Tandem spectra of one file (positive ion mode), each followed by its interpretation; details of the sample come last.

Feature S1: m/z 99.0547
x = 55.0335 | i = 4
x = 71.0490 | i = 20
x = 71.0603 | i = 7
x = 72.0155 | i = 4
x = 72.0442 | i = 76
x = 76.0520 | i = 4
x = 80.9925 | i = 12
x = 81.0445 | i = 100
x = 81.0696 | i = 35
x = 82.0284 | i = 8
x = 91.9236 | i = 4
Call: C4H7N2O+; most likely C4H6N2O as [M+H]+. No structure assigned. (p = 1.00). Eluted at 3.5 min.
Peak assignments: m/z 71.0603 C3H7N2+ (CO lost); m/z 72.0442 C3H6NO+ (HCN lost); m/z 81.0445 C4H5N2+ (H2O lost); m/z 82.0284 C4H4NO+ (NH3 lost)
Chance of each structure for C4H6N2O [M+H]+: 1H-imidazol-5-ylmethanol, OCc1cnc[nH]1 (20%); 4,5-dihydropyrimidin-5-ol, OC1C=NC=NC1 (9%); N-(cyanomethyl)acetamide, CC(=O)NCC#N (3%); not listed (68%)

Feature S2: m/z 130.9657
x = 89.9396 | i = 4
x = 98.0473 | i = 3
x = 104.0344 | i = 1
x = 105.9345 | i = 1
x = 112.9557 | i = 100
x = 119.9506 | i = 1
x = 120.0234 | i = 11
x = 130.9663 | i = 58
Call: Unknown. Eluted at 3.6 min.

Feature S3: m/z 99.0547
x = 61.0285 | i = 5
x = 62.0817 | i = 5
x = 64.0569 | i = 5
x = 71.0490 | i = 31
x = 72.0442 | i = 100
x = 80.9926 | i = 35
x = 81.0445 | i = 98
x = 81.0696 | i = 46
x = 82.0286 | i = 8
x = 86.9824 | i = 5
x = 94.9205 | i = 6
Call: C4H7N2O+; most likely C4H6N2O as [M+H]+. No structure assigned. (p = 0.99). Eluted at 4.0 min.
Peak assignments: m/z 72.0442 C3H6NO+ (HCN lost); m/z 81.0445 C4H5N2+ (H2O lost); m/z 82.0286 C4H4NO+ (NH3 lost)
Chance of each structure for C4H6N2O [M+H]+: 1H-imidazol-5-ylmethanol, OCc1cnc[nH]1 (20%); 4,5-dihydropyrimidin-5-ol, OC1C=NC=NC1 (9%); N-(cyanomethyl)acetamide, CC(=O)NCC#N (3%); not listed (68%)

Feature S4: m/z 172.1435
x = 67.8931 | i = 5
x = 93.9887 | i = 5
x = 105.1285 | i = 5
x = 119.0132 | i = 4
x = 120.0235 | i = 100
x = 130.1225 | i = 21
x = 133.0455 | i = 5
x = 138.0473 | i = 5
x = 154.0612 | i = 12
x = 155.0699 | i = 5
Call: Not annotated. Eluted at 4.8 min.

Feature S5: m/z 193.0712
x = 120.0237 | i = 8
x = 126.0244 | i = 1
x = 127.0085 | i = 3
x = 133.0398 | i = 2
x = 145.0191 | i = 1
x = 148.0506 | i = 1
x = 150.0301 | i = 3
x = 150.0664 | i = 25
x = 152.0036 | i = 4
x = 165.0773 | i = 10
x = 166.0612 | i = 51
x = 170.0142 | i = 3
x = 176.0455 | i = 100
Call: C8H9N4O2+; most likely C8H8N4O2 as [M+H]+. No structure assigned. (p = 0.77). Eluted at 7.4 min.
Peak assignments: m/z 150.0664 C7H8N3O+ (HNCO lost); m/z 165.0773 C7H9N4O+ (CO lost); m/z 166.0612 C7H8N3O2+ (HCN lost); m/z 176.0455 C8H6N3O2+ (NH3 lost)

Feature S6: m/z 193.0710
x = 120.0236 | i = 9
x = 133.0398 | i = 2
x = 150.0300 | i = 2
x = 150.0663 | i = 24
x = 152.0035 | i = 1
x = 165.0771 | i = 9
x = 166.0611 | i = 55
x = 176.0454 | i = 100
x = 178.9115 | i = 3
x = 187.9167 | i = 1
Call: C8H9N4O2+; most likely C8H8N4O2 as [M+H]+. No structure assigned. (p = 0.77). Eluted at 7.9 min.
Peak assignments: m/z 150.0663 C7H8N3O+ (HNCO lost); m/z 165.0771 C7H9N4O+ (CO lost); m/z 166.0611 C7H8N3O2+ (HCN lost); m/z 176.0454 C8H6N3O2+ (NH3 lost)

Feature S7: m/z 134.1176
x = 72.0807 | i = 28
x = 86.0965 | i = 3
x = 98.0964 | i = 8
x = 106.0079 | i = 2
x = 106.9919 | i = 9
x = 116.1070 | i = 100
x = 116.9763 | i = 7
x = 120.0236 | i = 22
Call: C6H16NO2+; most likely C6H15NO2 as [M+H]+. No structure assigned. (p = 0.97). Eluted at 9.7 min.
Peak assignments: m/z 72.0807 C4H10N+ (C2H6O2 lost); m/z 98.0964 C6H12N+ (2 H2O lost); m/z 116.1070 C6H14NO+ (H2O lost)

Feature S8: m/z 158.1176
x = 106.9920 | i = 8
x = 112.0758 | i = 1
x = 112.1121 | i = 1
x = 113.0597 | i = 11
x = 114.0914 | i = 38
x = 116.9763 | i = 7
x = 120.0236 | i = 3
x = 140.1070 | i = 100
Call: C8H16NO2+; most likely C8H15NO2 as [M+H]+. No structure assigned. (p = 0.89). Eluted at 11.4 min.
Peak assignments: m/z 113.0597 C6H9O2+ (C2H7N lost); m/z 114.0914 C6H12NO+ (C2H4O lost); m/z 140.1070 C8H14NO+ (H2O lost)

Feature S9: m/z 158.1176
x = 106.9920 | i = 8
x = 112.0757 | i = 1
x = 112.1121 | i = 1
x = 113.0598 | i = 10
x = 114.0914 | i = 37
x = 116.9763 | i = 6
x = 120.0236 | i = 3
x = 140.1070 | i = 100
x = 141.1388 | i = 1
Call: C8H16NO2+; most likely C8H15NO2 as [M+H]+. No structure assigned. (p = 0.89). Eluted at 12.0 min.
Peak assignments: m/z 113.0598 C6H9O2+ (C2H7N lost); m/z 114.0914 C6H12NO+ (C2H4O lost); m/z 140.1070 C8H14NO+ (H2O lost)

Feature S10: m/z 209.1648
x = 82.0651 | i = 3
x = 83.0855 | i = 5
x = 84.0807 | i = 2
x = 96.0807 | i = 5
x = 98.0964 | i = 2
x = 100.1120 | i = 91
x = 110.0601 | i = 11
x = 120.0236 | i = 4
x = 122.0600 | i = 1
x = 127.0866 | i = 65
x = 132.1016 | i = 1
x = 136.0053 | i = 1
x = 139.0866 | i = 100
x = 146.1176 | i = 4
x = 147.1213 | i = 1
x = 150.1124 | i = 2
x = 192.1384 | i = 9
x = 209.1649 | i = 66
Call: C12H21N2O+; most likely C12H20N2O as [M+H]+. No structure assigned. (p = 0.92). Eluted at 13.1 min.
Peak assignments: m/z 83.0855 C6H11+ (C6H10N2O lost); m/z 96.0807 C6H10N+ (C6H11NO lost); m/z 100.1120 C6H14N+ (C6H7NO lost); m/z 110.0601 C6H8NO+ (C6H13N lost); m/z 127.0866 C6H11N2O+ (C6H10 lost); m/z 139.0866 C7H11N2O+ (C5H10 lost); m/z 192.1384 C12H18NO+ (NH3 lost); m/z 209.1649 precursor

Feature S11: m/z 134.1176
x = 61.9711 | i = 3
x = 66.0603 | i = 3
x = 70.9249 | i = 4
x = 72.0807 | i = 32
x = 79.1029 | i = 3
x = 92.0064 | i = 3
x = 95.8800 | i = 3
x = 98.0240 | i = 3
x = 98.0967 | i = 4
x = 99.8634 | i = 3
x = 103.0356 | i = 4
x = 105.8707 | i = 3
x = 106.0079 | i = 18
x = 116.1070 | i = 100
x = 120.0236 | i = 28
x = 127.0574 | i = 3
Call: The ion is C6H16NO2+. Another ion of the same compound would help confirm this. (p = 0.91). Eluted at 13.1 min.
Peak assignments: m/z 72.0807 C4H10N+ (C2H6O2 lost); m/z 116.1070 C6H14NO+ (H2O lost)

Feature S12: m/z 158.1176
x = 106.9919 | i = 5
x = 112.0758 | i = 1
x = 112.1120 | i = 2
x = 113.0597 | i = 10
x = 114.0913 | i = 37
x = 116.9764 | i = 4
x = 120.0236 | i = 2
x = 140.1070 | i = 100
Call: C8H16NO2+; most likely C8H15NO2 as [M+H]+. No structure assigned. (p = 0.89). Eluted at 14.4 min.
Peak assignments: m/z 113.0597 C6H9O2+ (C2H7N lost); m/z 114.0913 C6H12NO+ (C2H4O lost); m/z 140.1070 C8H14NO+ (H2O lost)

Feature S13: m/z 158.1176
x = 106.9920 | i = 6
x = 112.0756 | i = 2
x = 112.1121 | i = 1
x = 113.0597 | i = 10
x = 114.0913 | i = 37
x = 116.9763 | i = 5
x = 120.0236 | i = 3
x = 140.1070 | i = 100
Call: C8H16NO2+; most likely C8H15NO2 as [M+H]+. No structure assigned. (p = 0.89). Eluted at 14.9 min.
Peak assignments: m/z 113.0597 C6H9O2+ (C2H7N lost); m/z 114.0913 C6H12NO+ (C2H4O lost); m/z 140.1070 C8H14NO+ (H2O lost)

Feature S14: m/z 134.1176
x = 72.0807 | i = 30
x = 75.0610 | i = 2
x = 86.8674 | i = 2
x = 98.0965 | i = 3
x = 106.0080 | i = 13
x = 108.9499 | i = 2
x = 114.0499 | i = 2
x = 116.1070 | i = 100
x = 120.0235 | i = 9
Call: C6H16NO2+; most likely C6H15NO2 as [M+H]+. No structure assigned. Likely class: Organonitrogen compounds. (p = 0.98). Eluted at 15.2 min.
Peak assignments: m/z 72.0807 C4H10N+ (C2H6O2 lost); m/z 116.1070 C6H14NO+ (H2O lost)

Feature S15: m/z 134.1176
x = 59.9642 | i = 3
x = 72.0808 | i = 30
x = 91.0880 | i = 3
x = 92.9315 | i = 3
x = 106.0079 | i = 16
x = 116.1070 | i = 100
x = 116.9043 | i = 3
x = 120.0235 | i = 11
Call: C6H16NO2+; most likely C6H15NO2 as [M+H]+. No structure assigned. (p = 0.98). Eluted at 16.2 min.
Peak assignments: m/z 72.0808 C4H10N+ (C2H6O2 lost); m/z 116.1070 C6H14NO+ (H2O lost)

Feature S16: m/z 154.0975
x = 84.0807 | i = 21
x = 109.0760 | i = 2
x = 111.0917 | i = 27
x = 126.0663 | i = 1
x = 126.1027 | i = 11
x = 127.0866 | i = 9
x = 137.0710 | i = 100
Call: The ion is C7H12N3O+. (p = 1.00). Eluted at 17.2 min.
Peak assignments: m/z 84.0807 C5H10N+ (C2H2N2O lost); m/z 111.0917 C6H11N2+ (HNCO lost); m/z 126.1027 C6H12N3+ (CO lost); m/z 127.0866 C6H11N2O+ (HCN lost); m/z 137.0710 C7H9N2O+ (NH3 lost)

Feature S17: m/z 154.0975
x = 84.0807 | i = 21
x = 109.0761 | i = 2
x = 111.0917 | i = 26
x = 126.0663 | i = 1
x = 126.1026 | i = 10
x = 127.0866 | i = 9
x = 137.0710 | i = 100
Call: The ion is C7H12N3O+. (p = 1.00). Eluted at 17.7 min.
Peak assignments: m/z 84.0807 C5H10N+ (C2H2N2O lost); m/z 111.0917 C6H11N2+ (HNCO lost); m/z 126.1026 C6H12N3+ (CO lost); m/z 127.0866 C6H11N2O+ (HCN lost); m/z 137.0710 C7H9N2O+ (NH3 lost)

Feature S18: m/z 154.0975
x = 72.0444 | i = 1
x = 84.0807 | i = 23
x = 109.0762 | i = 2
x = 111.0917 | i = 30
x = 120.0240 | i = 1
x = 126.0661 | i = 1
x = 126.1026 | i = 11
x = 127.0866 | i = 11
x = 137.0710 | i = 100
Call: The ion is C7H12N3O+. (p = 1.00). Eluted at 18.3 min.
Peak assignments: m/z 84.0807 C5H10N+ (C2H2N2O lost); m/z 111.0917 C6H11N2+ (HNCO lost); m/z 126.1026 C6H12N3+ (CO lost); m/z 127.0866 C6H11N2O+ (HCN lost); m/z 137.0710 C7H9N2O+ (NH3 lost)

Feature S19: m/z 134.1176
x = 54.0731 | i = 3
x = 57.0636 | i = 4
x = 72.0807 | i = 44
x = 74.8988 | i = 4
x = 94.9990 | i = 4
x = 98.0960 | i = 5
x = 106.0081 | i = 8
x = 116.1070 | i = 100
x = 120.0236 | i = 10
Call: C6H16NO2+; most likely C6H15NO2 as [M+H]+. No structure assigned. (p = 0.98). Eluted at 18.6 min.
Peak assignments: m/z 72.0807 C4H10N+ (C2H6O2 lost); m/z 98.0960 C6H12N+ (2 H2O lost); m/z 116.1070 C6H14NO+ (H2O lost)

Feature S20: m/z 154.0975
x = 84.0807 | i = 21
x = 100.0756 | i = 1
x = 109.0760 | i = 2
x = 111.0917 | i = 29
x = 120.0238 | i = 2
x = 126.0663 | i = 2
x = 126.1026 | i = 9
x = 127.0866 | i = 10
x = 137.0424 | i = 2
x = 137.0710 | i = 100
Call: The ion is C7H12N3O+. (p = 1.00). Eluted at 18.8 min.
Peak assignments: m/z 84.0807 C5H10N+ (C2H2N2O lost); m/z 111.0917 C6H11N2+ (HNCO lost); m/z 126.1026 C6H12N3+ (CO lost); m/z 127.0866 C6H11N2O+ (HCN lost); m/z 137.0710 C7H9N2O+ (NH3 lost)

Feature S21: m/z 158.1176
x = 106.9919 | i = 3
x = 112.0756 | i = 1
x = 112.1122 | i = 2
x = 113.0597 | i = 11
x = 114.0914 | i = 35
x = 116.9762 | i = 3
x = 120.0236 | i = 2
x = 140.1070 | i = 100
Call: C8H16NO2+; most likely C8H15NO2 as [M+H]+. No structure assigned. (p = 0.89). Eluted at 19.4 min.
Peak assignments: m/z 113.0597 C6H9O2+ (C2H7N lost); m/z 114.0914 C6H12NO+ (C2H4O lost); m/z 140.1070 C8H14NO+ (H2O lost)

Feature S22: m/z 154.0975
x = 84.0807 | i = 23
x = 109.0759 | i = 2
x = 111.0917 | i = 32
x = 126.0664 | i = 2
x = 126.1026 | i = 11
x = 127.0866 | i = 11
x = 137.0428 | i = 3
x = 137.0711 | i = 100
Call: The ion is C7H12N3O+. (p = 1.00). Eluted at 19.5 min.
Peak assignments: m/z 84.0807 C5H10N+ (C2H2N2O lost); m/z 111.0917 C6H11N2+ (HNCO lost); m/z 126.1026 C6H12N3+ (CO lost); m/z 127.0866 C6H11N2O+ (HCN lost); m/z 137.0711 C7H9N2O+ (NH3 lost)

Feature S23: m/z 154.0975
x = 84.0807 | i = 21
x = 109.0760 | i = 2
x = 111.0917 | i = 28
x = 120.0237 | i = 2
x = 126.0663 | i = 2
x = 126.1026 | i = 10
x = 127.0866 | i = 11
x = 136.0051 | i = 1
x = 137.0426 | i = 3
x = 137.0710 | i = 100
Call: The ion is C7H12N3O+. (p = 1.00). Eluted at 20.0 min.
Peak assignments: m/z 84.0807 C5H10N+ (C2H2N2O lost); m/z 111.0917 C6H11N2+ (HNCO lost); m/z 126.1026 C6H12N3+ (CO lost); m/z 127.0866 C6H11N2O+ (HCN lost); m/z 137.0710 C7H9N2O+ (NH3 lost)

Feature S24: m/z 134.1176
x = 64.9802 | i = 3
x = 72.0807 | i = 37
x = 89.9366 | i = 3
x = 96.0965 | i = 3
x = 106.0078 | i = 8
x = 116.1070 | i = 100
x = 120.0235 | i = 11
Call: C6H16NO2+; most likely C6H15NO2 as [M+H]+. No structure assigned. (p = 0.98). Eluted at 20.3 min.
Peak assignments: m/z 72.0807 C4H10N+ (C2H6O2 lost); m/z 116.1070 C6H14NO+ (H2O lost)

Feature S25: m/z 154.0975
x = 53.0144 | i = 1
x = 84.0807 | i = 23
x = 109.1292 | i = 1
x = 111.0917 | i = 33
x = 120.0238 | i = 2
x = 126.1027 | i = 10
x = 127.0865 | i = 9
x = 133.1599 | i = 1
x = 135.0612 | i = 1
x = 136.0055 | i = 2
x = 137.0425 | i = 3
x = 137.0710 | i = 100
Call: The ion is C7H12N3O+. (p = 1.00). Eluted at 20.7 min.
Peak assignments: m/z 84.0807 C5H10N+ (C2H2N2O lost); m/z 111.0917 C6H11N2+ (HNCO lost); m/z 126.1027 C6H12N3+ (CO lost); m/z 127.0865 C6H11N2O+ (HCN lost); m/z 137.0710 C7H9N2O+ (NH3 lost)

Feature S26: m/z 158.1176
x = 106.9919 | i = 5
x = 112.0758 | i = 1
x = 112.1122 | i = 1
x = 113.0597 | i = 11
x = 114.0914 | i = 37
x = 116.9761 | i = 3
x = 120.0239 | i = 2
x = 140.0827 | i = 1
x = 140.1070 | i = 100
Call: C8H16NO2+; most likely C8H15NO2 as [M+H]+. No structure assigned. (p = 0.89). Eluted at 21.1 min.
Peak assignments: m/z 113.0597 C6H9O2+ (C2H7N lost); m/z 114.0914 C6H12NO+ (C2H4O lost); m/z 140.1070 C8H14NO+ (H2O lost)

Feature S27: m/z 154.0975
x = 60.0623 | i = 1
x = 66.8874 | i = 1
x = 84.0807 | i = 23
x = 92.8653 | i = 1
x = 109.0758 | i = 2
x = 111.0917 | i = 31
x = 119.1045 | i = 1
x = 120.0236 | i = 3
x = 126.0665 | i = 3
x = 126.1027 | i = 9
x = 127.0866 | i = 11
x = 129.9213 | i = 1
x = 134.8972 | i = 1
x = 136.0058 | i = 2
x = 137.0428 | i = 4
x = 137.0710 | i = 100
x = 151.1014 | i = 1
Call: The ion is C7H12N3O+. (p = 1.00). Eluted at 21.3 min.
Peak assignments: m/z 84.0807 C5H10N+ (C2H2N2O lost); m/z 111.0917 C6H11N2+ (HNCO lost); m/z 126.1027 C6H12N3+ (CO lost); m/z 127.0866 C6H11N2O+ (HCN lost); m/z 137.0710 C7H9N2O+ (NH3 lost)

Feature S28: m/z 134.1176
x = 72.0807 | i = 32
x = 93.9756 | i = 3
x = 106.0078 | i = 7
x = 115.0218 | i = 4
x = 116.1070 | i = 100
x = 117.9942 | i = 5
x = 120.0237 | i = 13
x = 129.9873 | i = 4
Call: C6H16NO2+; most likely C6H15NO2 as [M+H]+. No structure assigned. (p = 0.98). Eluted at 21.6 min.
Peak assignments: m/z 72.0807 C4H10N+ (C2H6O2 lost); m/z 116.1070 C6H14NO+ (H2O lost)

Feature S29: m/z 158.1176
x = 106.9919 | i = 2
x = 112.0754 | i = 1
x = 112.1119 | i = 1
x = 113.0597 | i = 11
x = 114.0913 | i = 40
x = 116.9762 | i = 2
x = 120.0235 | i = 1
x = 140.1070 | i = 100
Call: C8H16NO2+; most likely C8H15NO2 as [M+H]+. No structure assigned. (p = 0.89). Eluted at 22.3 min.
Peak assignments: m/z 113.0597 C6H9O2+ (C2H7N lost); m/z 114.0913 C6H12NO+ (C2H4O lost); m/z 140.1070 C8H14NO+ (H2O lost)

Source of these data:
Source given for the study: environmental samples
Acquired on: LTQ Orbitrap Velos Pro
Run details: treatment: DBNPA biocide; microcosm type: biotic; health: hydraulic fracturing impacted; time: day 21; setting: Alex Branch stream; material: stream water
Data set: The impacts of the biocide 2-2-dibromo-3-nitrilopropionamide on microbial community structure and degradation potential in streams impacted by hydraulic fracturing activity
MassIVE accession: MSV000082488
